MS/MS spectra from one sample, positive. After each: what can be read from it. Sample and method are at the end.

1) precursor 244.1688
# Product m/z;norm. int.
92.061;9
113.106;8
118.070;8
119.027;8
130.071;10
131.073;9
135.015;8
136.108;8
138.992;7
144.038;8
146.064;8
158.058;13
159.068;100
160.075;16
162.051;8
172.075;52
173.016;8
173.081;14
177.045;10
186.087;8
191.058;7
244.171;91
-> Likely formula C16H21NO ([M+H]+, ion C16H22NO+). Estimated probability 0.92. Eluted at 329 s.
Annotated peaks: m/z 159.068 C10H9NO+• | m/z 160.075 C10H10NO+ | m/z 172.075 C11H10NO+ | m/z 244.171 C16H22NO+ (precursor)

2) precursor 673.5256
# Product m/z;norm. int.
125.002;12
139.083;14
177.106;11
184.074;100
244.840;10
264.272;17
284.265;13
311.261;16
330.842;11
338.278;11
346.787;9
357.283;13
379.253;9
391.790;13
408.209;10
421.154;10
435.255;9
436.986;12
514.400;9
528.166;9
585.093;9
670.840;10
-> sphingomyelin; SM 32:2;O2; C37H73N2O6P; [M+H]+. Eluted at 560 s.
Annotated peaks: m/z 514.400 C29H57NO4P+

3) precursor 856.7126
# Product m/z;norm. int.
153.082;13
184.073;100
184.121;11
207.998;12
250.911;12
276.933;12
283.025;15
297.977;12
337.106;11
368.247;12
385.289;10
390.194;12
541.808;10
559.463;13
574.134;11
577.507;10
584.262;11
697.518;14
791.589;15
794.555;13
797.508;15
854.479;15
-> Level 3: PC O-42:2 | C50H98NO7P | [M+H]+. Eluted at 563 s.
Annotated peaks: m/z 385.289 C29H37+

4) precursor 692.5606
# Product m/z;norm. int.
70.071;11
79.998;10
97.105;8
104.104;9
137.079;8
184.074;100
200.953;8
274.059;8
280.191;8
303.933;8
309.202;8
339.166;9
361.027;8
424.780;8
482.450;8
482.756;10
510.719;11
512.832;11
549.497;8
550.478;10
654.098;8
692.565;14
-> ether phosphatidylcholine; PC O-30:0; C38H78NO7P; [M+H]+. Eluted at 594 s.
Annotated peaks: m/z 280.191 C16H26NO3+ | m/z 549.497 C32H70O4P+

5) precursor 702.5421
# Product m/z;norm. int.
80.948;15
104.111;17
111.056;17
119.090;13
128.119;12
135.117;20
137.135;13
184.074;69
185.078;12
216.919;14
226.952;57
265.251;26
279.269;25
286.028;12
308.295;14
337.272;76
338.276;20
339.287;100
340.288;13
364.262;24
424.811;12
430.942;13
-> Best ion formula, uncertain: C39H77NO7P+. Estimated probability 0.83. Eluted at 790 s.
Annotated peaks: m/z 135.117 C10H15+ | m/z 265.251 C18H33O+ | m/z 279.269 C19H35O+ | m/z 308.295 C20H38NO+ | m/z 337.272 C21H37O3+ | m/z 339.287 C21H39O3+

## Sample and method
Organism: Homo sapiens
Acquired on: maXis
Study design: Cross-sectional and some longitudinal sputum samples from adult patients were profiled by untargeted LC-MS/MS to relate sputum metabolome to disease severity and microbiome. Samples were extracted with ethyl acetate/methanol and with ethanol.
Method: C18 reversed-phase, positive ESI, maXis qTOF
Material: sputum
Title: Cross Sectional CF Sputum Samples
